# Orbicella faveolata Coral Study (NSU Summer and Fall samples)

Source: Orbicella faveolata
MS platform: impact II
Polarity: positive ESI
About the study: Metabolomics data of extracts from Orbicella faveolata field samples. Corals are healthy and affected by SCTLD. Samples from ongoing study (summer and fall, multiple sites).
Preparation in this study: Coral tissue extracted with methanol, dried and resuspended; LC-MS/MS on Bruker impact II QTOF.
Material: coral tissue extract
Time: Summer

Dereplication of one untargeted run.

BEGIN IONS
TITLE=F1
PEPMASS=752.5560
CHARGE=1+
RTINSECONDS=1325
81.0700 10 C6H9+
95.0857 14 C7H11+
104.1070 100 C5H14NO+
105.1107 8
119.0852 11 C9H11+
132.1019 30 C6H14NO2+
203.1795 11 C15H23+
294.3148 11 C20H40N+
307.2990 9 C21H39O+
361.2738 64 C23H37O3+
392.2924 32 C20H43NO4P+
611.5397 11 C41H71O3+
750.5856 77
752.5577 61 C43H79NO7P+ (precursor)
END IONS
Likely formula C43H78NO7P ([M+H]+, ion C43H79NO7P+). Class: Glycerophospholipids. (p = 0.97)

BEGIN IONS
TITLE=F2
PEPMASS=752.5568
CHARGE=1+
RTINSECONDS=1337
81.0698 13 C6H9+
95.0856 14 C7H11+
104.1069 100 C5H14NO+
107.0853 9 C8H11+
119.0860 12 C9H11+
132.1015 33 C6H14NO2+
203.1791 11 C15H23+
294.3147 12 C20H40N+
307.3003 10 C21H39O+
361.2733 63 C23H37O3+
392.2919 38 C20H43NO4P+
611.5383 16 C41H71O3+
750.5834 78
752.5552 65 C43H79NO7P+ (precursor)
END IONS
Likely formula C43H78NO7P ([M+H]+, ion C43H79NO7P+). (p = 0.97)

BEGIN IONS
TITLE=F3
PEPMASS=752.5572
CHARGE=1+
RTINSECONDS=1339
81.0699 14 C6H9+
95.0856 18 C7H11+
104.1070 100 C5H14NO+
107.0859 13 C8H11+
119.0855 14 C9H11+
132.1019 34 C6H14NO2+
168.0783 13 C5H15NO3P+
203.1792 12 C15H23+
294.3155 14 C20H40N+
361.2737 79 C23H37O3+
392.2921 42 C20H43NO4P+
611.5372 16 C41H71O3+
750.5858 85
752.5565 74 C43H79NO7P+ (precursor)
END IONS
Likely formula C43H78NO7P ([M+H]+, ion C43H79NO7P+). (p = 0.97)

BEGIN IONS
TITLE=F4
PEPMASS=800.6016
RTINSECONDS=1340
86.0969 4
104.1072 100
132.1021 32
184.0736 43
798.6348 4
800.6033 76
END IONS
Unknown.

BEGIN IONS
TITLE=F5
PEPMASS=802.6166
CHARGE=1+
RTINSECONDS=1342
86.0967 4 C5H12N+
104.1073 100 C5H14NO+
132.1021 34 C6H14NO2+
184.0735 10
800.6031 37
802.6178 60 C48H84NO8+ (precursor)
END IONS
Likely formula C48H83NO8 ([M+H]+, ion C48H84NO8+). (p = 0.96)

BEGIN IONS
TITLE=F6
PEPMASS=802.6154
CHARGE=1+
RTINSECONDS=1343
86.0970 4 C5H12N+
104.1072 100 C5H14NO+
132.1022 33 C6H14NO2+
184.0734 11
800.6027 31
802.6175 62 C48H84NO8+ (precursor)
END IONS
Likely formula C48H83NO8 ([M+H]+, ion C48H84NO8+). Class: Glycerolipids. (p = 0.96)

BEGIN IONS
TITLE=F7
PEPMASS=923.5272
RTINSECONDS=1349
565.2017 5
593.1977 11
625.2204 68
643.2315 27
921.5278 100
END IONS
No annotation.

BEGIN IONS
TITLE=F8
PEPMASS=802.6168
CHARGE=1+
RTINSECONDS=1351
86.0967 4 C5H12N+
104.1069 100 C5H14NO+
132.1018 33 C6H14NO2+
184.0731 17
800.6007 23
802.6161 95 C48H84NO8+ (precursor)
END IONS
Likely formula C48H83NO8 ([M+H]+, ion C48H84NO8+). (p = 0.95)

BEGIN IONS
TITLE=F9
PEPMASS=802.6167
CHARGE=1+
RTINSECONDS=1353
104.1072 100 C5H14NO+
132.1021 31 C6H14NO2+
184.0733 18
800.6024 19
802.6176 92 C48H84NO8+ (precursor)
END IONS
Likely formula C48H83NO8 ([M+H]+, ion C48H84NO8+). (p = 0.95)

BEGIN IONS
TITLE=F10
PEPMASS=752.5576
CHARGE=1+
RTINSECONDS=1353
81.0699 19 C6H9+
95.0856 21 C7H11+
104.1072 37 C5H14NO+
107.0860 15 C8H11+
119.0859 20 C9H11+
133.1017 16 C10H13+
168.0783 24 C5H15NO3P+
203.1798 16 C15H23+
294.3160 20 C20H40N+
361.2747 93 C23H37O3+
392.2928 57 C20H43NO4P+
611.5400 20 C41H71O3+
750.5868 27
752.5593 100 C43H79NO7P+ (precursor)
END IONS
Likely formula C43H78NO7P ([M+H]+, ion C43H79NO7P+). (p = 0.97)

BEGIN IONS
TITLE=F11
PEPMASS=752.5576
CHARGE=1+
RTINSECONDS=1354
81.0700 16 C6H9+
95.0861 21 C7H11+
104.1073 31 C5H14NO+
121.1015 18 C9H13+
133.1012 17 C10H13+
168.0786 22 C5H15NO3P+
203.1804 15 C15H23+
294.3161 19 C20H40N+
307.2999 16 C21H39O+
361.2740 98 C23H37O3+
392.2917 49 C20H43NO4P+
611.5374 22 C41H71O3+
750.5869 22
752.5566 100 C43H79NO7P+ (precursor)
END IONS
Likely formula C43H78NO7P ([M+H]+, ion C43H79NO7P+). Class: Glycerophospholipids. (p = 0.96)

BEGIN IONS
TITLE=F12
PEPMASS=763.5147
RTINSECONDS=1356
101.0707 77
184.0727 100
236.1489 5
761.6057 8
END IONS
No confident match or formula.

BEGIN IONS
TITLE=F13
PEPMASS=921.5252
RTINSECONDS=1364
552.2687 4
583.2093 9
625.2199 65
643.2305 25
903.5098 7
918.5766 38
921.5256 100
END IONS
No confident match or formula.

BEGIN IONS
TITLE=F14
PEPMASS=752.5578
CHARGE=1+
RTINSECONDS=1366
81.0698 12 C6H9+
91.0540 12 C7H7+
95.0857 17 C7H11+
104.1069 100 C5H14NO+
119.0854 14 C9H11+
129.0543 10 C6H9O3+
132.1017 29 C6H14NO2+
168.0783 14 C5H15NO3P+
203.1791 14 C15H23+
294.3149 12 C20H40N+
307.3001 11 C21H39O+
361.2732 70 C23H37O3+
392.2915 44 C20H43NO4P+
611.5376 18 C41H71O3+
END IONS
Likely formula C43H78NO7P ([M+H]+, ion C43H79NO7P+). (p = 0.97)

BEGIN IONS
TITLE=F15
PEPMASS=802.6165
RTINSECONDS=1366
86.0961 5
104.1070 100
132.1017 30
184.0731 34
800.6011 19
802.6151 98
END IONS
Not annotated.

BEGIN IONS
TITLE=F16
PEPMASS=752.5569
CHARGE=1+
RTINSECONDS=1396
95.0857 18 C7H11+
104.1068 100 C5H14NO+
107.0857 12 C8H11+
119.0856 14 C9H11+
129.0545 10 C6H9O3+
132.1017 29 C6H14NO2+
168.0785 15 C5H15NO3P+
203.1785 14 C15H23+
294.3148 18 C20H40N+
307.3005 11 C21H39O+
361.2738 84 C23H37O3+
392.2917 53 C20H43NO4P+
484.2814 12 C25H43NO6P+
611.5392 18 C41H71O3+
END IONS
Likely formula C43H78NO7P ([M+H]+, ion C43H79NO7P+). (p = 0.98)

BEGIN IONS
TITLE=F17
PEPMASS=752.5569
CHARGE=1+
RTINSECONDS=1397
81.0700 15 C6H9+
95.0855 20 C7H11+
104.1069 92 C5H14NO+
107.0854 14 C8H11+
119.0856 16 C9H11+
129.0551 12 C6H9O3+
132.1023 28 C6H14NO2+
168.0783 18 C5H15NO3P+
203.1788 15 C15H23+
294.3151 17 C20H40N+
361.2731 100 C23H37O3+
392.2924 57 C20H43NO4P+
484.2820 14 C25H43NO6P+
611.5396 19 C41H71O3+
END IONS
Likely formula C43H78NO7P ([M+H]+, ion C43H79NO7P+). (p = 0.98)

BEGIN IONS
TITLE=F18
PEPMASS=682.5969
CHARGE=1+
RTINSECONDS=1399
85.0283 100 C4H5O2+
86.0317 4
95.0856 6 C7H11+
132.1019 5
144.1016 11
237.2204 5 C16H29O+
339.2517 9 C20H35O4+
680.5785 7
682.5954 99 C41H80NO6+ (precursor)
END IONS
The ion is best explained as C41H80NO6+.

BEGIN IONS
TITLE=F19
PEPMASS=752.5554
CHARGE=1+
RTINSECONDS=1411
81.0698 16 C6H9+
95.0853 20 C7H11+
104.1070 17 C5H14NO+
119.0856 21 C9H11+
129.0544 14 C6H9O3+
133.1018 16 C10H13+
168.0789 24 C5H15NO3P+
203.1795 19 C15H23+
294.3159 16 C20H40N+
307.2997 16 C21H39O+
361.2737 94 C23H37O3+
392.2934 46
611.5397 22 C41H71O3+
752.5566 100 C43H79NO7P+ (precursor)
END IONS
Likely formula C43H78NO7P ([M+H]+, ion C43H79NO7P+). (p = 0.98)

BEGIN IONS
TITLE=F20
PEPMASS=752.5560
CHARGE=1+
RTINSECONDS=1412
81.0704 19 C6H9+
95.0857 21 C7H11+
107.0856 13 C8H11+
119.0856 20 C9H11+
129.0551 14 C6H9O3+
133.1014 16 C10H13+
168.0786 22 C5H15NO3P+
184.0734 15
203.1796 16 C15H23+
294.3171 18 C20H40N+
361.2739 95 C23H37O3+
392.2920 58 C20H43NO4P+
611.5384 21 C41H71O3+
752.5578 100 C43H79NO7P+ (precursor)
END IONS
Composition C43H79NO7P+; not identified further. (p = 1.00)

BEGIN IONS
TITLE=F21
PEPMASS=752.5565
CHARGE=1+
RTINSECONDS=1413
81.0701 14 C6H9+
95.0859 22 C7H11+
119.0858 18 C9H11+
121.1015 15 C9H13+
133.1016 14 C10H13+
168.0785 24 C5H15NO3P+
184.0735 18
203.1795 16 C15H23+
294.3154 18 C20H40N+
307.2997 14 C21H39O+
361.2741 95 C23H37O3+
392.2928 56 C20H43NO4P+
611.5388 20 C41H71O3+
752.5577 100 C43H79NO7P+ (precursor)
END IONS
Composition C43H79NO7P+; not identified further. Class: Glycerophospholipids. (p = 1.00)

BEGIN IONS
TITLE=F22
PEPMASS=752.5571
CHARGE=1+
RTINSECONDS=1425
81.0700 15 C6H9+
95.0854 20 C7H11+
119.0857 20 C9H11+
121.1009 16 C9H13+
133.1013 15 C10H13+
168.0783 58 C5H15NO3P+
184.0733 55
203.1798 16 C15H23+
294.3158 18 C20H40N+
307.3005 15 C21H39O+
361.2736 100 C23H37O3+
392.2925 60 C20H43NO4P+
611.5398 21 C41H71O3+
752.5575 87 C43H79NO7P+ (precursor)
END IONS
Composition C43H79NO7P+; not identified further. (p = 1.00)

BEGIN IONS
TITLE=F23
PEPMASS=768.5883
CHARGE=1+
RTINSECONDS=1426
86.0966 9 C5H12N+
124.9998 7 C2H6O4P+
184.0738 100
185.0764 13
768.5902 44 C44H83NO7P+ (precursor)
END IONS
Level 3: PC O-36:4 | C44H82NO7P | [M+H]+.

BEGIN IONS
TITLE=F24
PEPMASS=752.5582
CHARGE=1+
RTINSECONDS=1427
81.0698 18 C6H9+
93.0700 19 C7H9+
95.0855 22 C7H11+
105.0700 15 C8H9+
119.0858 20 C9H11+
133.1012 15 C10H13+
168.0786 70 C5H15NO3P+
184.0734 62
203.1796 15 C15H23+
294.3158 19 C20H40N+
361.2734 100 C23H37O3+
392.2923 56 C20H43NO4P+
611.5392 26 C41H71O3+
752.5574 93 C43H79NO7P+ (precursor)
END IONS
Composition C43H79NO7P+; not identified further. (p = 1.00)

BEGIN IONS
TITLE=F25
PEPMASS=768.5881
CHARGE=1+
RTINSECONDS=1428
86.0966 9 C5H12N+
124.9999 7 C2H6O4P+
184.0739 100
185.0766 12
768.5896 43 C44H83NO7P+ (precursor)
END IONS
[M+H]+ of PC O-36:4, C44H82NO7P (rule-based lipid annotation). Only the total of carbons and double bonds is known.

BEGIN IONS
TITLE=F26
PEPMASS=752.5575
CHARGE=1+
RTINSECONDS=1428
81.0697 18 C6H9+
95.0857 20 C7H11+
119.0855 19 C9H11+
133.1008 14 C10H13+
168.0782 77 C5H15NO3P+
184.0733 67
203.1796 15 C15H23+
294.3156 20 C20H40N+
307.2995 16 C21H39O+
361.2735 100 C23H37O3+
392.2919 55 C20H43NO4P+
484.2824 15 C25H43NO6P+
611.5389 22 C41H71O3+
752.5571 91 C43H79NO7P+ (precursor)
END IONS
Composition C43H79NO7P+; not identified further. (p = 1.00)
